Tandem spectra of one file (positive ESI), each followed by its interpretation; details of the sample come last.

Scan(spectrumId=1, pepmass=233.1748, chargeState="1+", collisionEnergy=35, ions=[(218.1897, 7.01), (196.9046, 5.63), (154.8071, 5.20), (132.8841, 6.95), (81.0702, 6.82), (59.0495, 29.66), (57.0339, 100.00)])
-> The ion is C12H25O4+. RT = 1163 s.
Possible structures (probability): C=CCOCC(C)OCC(C)OCC(C)O as [M+H]+: 0.05; Tetrapropylene glycol, CC(O)COC(C)COC(C)COC(C)CO as [M+H-H2O]+: 0.05; other: 0.90
Peak formulas, by exact mass: 81.0702: C6H9+; 59.0495: C3H7O+; 57.0339: C3H5O+

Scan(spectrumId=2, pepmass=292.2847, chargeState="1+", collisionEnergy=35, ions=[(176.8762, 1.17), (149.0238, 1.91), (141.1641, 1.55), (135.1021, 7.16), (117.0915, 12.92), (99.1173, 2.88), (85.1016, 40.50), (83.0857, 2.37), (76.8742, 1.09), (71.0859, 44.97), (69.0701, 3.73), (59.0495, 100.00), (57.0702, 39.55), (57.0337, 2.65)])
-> Likely formula C16H34O3 ([M+NH4]+, ion C16H38NO3+). RT = 1161 s.
Peak formulas, by exact mass: 135.1021: C6H15O3+; 117.0915: C6H13O2+; 85.1016: C6H13+; 71.0859: C5H11+; 59.0495: C3H7O+; 57.0702: C4H9+

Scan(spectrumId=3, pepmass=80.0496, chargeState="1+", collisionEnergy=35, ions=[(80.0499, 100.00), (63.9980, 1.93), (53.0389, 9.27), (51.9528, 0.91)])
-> The ion is C5H6N+. May be an in-source fragment. RT = 1159 s.
Peak formulas, by exact mass: 80.0499: precursor; 53.0389: C4H5+ (HCN lost)

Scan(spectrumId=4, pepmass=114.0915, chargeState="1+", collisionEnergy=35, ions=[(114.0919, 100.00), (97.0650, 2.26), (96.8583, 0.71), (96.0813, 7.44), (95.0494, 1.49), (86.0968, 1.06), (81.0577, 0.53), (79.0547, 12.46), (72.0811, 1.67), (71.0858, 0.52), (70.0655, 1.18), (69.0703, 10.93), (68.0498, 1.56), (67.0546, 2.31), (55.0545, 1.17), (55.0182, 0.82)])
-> The ion is C6H12NO+. RT = 1162 s.
Peak formulas, by exact mass: 114.0919: precursor; 97.0650: C6H9O+ (NH3 lost); 96.0813: C6H10N+ (H2O lost); 86.0968: C5H12N+ (CO lost); 79.0547: C6H7+ (H2O + NH3 lost); 72.0811: C4H10N+ (C2H2O lost); 71.0858: C5H11+ (HNCO lost); 70.0655: C4H8N+ (C2H4O lost); 69.0703: C5H9+ (CH3NO lost); 68.0498: C4H6N+ (C2H6O lost); 67.0546: C5H7+ (CH5NO lost); 55.0545: C4H7+ (C2H5NO lost); 55.0182: C3H3O+ (C3H9N lost)

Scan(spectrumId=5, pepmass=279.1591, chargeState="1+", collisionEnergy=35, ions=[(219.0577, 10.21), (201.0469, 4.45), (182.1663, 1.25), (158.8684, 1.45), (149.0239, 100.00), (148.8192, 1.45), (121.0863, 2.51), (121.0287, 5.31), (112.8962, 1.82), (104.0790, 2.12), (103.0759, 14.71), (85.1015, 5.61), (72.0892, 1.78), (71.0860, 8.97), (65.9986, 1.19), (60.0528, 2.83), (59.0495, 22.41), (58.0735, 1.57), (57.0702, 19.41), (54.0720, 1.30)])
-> The ion is C16H23O4+. RT = 1160 s.
Possible structures for C16H22O4 [M+H]+ (probability): Dibutyl phthalate, CCCCOC(=O)c1ccccc1C(=O)OCCCC: 0.30; Octyl hydrogen phthalate, CCCCCCCCOC(=O)c1ccccc1C(=O)O: 0.08; Diisobutyl phthalate, CC(C)COC(=O)c1ccccc1C(=O)OCC(C)C: 0.06; other: 0.56
Peak formulas, by exact mass: 149.0239: C8H5O3+; 121.0287: C7H5O2+; 103.0759: C5H11O2+; 85.1015: C6H13+; 71.0860: C5H11+; 59.0495: C3H7O+; 57.0702: C4H9+

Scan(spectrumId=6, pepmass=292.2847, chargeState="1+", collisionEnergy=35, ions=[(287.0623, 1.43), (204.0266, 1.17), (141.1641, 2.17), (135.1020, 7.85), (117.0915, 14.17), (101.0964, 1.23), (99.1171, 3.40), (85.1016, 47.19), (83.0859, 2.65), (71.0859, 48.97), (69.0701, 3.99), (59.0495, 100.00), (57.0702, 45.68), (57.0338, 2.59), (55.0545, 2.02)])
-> Likely formula C16H34O3 ([M+NH4]+, ion C16H38NO3+). RT = 1166 s.
Peak formulas, by exact mass: 135.1020: C6H15O3+; 117.0915: C6H13O2+; 85.1016: C6H13+; 71.0859: C5H11+; 59.0495: C3H7O+; 57.0702: C4H9+

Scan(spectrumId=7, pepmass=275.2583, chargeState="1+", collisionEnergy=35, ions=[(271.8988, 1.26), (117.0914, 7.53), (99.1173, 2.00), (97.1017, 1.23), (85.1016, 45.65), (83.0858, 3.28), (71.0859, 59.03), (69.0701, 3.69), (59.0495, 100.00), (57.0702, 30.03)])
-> Likely formula C16H34O3 ([M+H]+, ion C16H35O3+). RT = 1164 s.
Possible structures for C16H34O3 [M+H]+ (probability): 1-(1-decoxypropan-2-yloxy)propan-2-ol, CCCCCCCCCCOCC(C)OCC(C)O: 0.11; CC(C)CCCC(C)CCOCC(C)OCC(C)O (in silico): 0.08; other: 0.81
Peak formulas, by exact mass: 117.0914: C6H13O2+; 85.1016: C6H13+; 71.0859: C5H11+; 59.0495: C3H7O+; 57.0702: C4H9+

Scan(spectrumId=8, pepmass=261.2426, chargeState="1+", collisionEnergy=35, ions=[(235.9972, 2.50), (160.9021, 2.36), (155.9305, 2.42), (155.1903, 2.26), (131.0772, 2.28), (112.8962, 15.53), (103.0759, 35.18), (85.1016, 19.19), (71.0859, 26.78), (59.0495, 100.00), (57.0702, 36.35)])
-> Likely formula C15H32O3 ([M+H]+, ion C15H33O3+). Likely class: Organooxygen compounds. RT = 1164 s.
Possible structures for C15H32O3 [M+H]+ (probability): 1-[2-(2-methoxyethoxy)ethoxy]decane, CCCCCCCCCCOCCOCCOC: 0.45; other: 0.55
Peak formulas, by exact mass: 103.0759: C5H11O2+; 85.1016: C6H13+; 71.0859: C5H11+; 59.0495: C3H7O+; 57.0702: C4H9+

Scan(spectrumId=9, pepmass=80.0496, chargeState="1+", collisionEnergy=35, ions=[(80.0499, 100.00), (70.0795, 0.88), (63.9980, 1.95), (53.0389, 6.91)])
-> The ion is C5H6N+. RT = 1165 s.
Peak formulas, by exact mass: 80.0499: precursor; 53.0389: C4H5+ (HCN lost)

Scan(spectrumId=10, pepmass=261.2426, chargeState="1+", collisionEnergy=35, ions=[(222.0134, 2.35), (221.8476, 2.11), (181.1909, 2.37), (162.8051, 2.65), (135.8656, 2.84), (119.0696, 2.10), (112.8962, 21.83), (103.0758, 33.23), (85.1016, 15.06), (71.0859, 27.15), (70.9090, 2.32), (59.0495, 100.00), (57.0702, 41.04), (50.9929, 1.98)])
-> Likely formula C15H32O3 ([M+H]+, ion C15H33O3+). RT = 1159 s.
Possible structures for C15H32O3 [M+H]+ (probability): 1-[2-(2-methoxyethoxy)ethoxy]decane, CCCCCCCCCCOCCOCCOC: 0.45; other: 0.55
Peak formulas, by exact mass: 103.0758: C5H11O2+; 85.1016: C6H13+; 71.0859: C5H11+; 59.0495: C3H7O+; 57.0702: C4H9+

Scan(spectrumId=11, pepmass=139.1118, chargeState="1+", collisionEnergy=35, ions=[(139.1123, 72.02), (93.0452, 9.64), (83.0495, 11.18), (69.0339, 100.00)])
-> The ion is C9H15O+. RT = 1160 s.
Peak formulas, by exact mass: 139.1123: precursor; 83.0495: C5H7O+ (C4H8 lost); 69.0339: C4H5O+ (C5H10 lost)

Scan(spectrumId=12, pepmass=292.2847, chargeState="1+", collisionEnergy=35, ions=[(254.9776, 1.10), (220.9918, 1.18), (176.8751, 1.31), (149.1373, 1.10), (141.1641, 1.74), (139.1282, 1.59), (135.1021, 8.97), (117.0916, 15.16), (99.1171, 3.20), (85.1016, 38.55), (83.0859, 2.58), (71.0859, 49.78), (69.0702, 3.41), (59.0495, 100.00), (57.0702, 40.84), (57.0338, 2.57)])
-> Likely formula C16H34O3 ([M+NH4]+, ion C16H38NO3+). RT = 1156 s.
Peak formulas, by exact mass: 135.1021: C6H15O3+; 117.0916: C6H13O2+; 85.1016: C6H13+; 71.0859: C5H11+; 59.0495: C3H7O+; 57.0702: C4H9+

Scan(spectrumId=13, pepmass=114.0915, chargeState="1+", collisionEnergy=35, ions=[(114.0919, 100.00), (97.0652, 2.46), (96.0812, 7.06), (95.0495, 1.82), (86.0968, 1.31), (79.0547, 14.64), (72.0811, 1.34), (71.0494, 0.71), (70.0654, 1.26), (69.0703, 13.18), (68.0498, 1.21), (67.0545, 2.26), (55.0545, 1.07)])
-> The ion is C6H12NO+. RT = 1157 s.
Peak formulas, by exact mass: 114.0919: precursor; 97.0652: C6H9O+ (NH3 lost); 96.0812: C6H10N+ (H2O lost); 86.0968: C5H12N+ (CO lost); 79.0547: C6H7+ (H2O + NH3 lost); 72.0811: C4H10N+ (C2H2O lost); 71.0494: C4H7O+ (C2H5N lost); 70.0654: C4H8N+ (C2H4O lost); 69.0703: C5H9+ (CH3NO lost); 68.0498: C4H6N+ (C2H6O lost); 67.0545: C5H7+ (CH5NO lost); 55.0545: C4H7+ (C2H5NO lost)

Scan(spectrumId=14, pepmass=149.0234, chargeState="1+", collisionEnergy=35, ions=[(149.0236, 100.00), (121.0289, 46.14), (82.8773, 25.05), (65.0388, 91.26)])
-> The ion is C8H5O3+. RT = 1158 s.
Peak formulas, by exact mass: 149.0236: precursor; 121.0289: C7H5O2+ (CO lost); 65.0388: C5H5+ (C3O3 lost)

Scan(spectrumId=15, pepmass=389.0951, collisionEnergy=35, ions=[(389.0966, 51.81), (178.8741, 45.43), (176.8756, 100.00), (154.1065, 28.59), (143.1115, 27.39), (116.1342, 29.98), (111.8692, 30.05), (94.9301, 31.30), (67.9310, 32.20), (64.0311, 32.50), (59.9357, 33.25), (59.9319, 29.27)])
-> Unassigned. RT = 1167 s

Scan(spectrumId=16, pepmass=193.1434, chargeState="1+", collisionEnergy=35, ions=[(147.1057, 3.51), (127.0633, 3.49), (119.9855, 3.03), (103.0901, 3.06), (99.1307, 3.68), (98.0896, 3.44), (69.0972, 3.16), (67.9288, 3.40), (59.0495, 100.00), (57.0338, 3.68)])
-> The ion is C9H21O4+. RT = 1160 s.
Possible structures for C9H20O4 [M+H]+ (probability): 2-[2-(2-hydroxypropoxy)propoxy]propan-1-ol, CC(O)COC(C)COC(C)CO: 0.20; 3-[3-(3-hydroxypropoxy)propoxy]propan-1-ol, OCCCOCCCOCCCO: 0.11; CC(CO)OCCCOCCCO (in silico): 0.04; other: 0.65
Peak formulas, by exact mass: 59.0495: C3H7O+

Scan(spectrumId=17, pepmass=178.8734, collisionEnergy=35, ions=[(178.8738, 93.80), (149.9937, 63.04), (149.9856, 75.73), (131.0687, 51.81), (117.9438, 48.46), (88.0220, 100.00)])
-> Unassigned. RT = 1166 s

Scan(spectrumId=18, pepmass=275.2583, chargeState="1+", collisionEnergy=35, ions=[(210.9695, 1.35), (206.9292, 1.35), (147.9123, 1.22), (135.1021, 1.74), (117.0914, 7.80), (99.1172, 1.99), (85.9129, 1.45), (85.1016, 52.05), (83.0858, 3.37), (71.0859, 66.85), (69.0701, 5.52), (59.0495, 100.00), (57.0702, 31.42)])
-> Likely formula C16H34O3 ([M+H]+, ion C16H35O3+). RT = 1159 s.
Possible structures for C16H34O3 [M+H]+ (probability): 1-(1-decoxypropan-2-yloxy)propan-2-ol, CCCCCCCCCCOCC(C)OCC(C)O: 0.11; CC(C)CCCC(C)CCOCC(C)OCC(C)O (in silico): 0.08; other: 0.81
Peak formulas, by exact mass: 117.0914: C6H13O2+; 85.1016: C6H13+; 71.0859: C5H11+; 69.0701: C5H9+; 59.0495: C3H7O+; 57.0702: C4H9+

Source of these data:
Sample origin: Vibrio cholerae
Acquired on: Thermo Fusion Orbitrap
Strain: N16961 background
Method: hilic pos
Material: bacterial cells
Study: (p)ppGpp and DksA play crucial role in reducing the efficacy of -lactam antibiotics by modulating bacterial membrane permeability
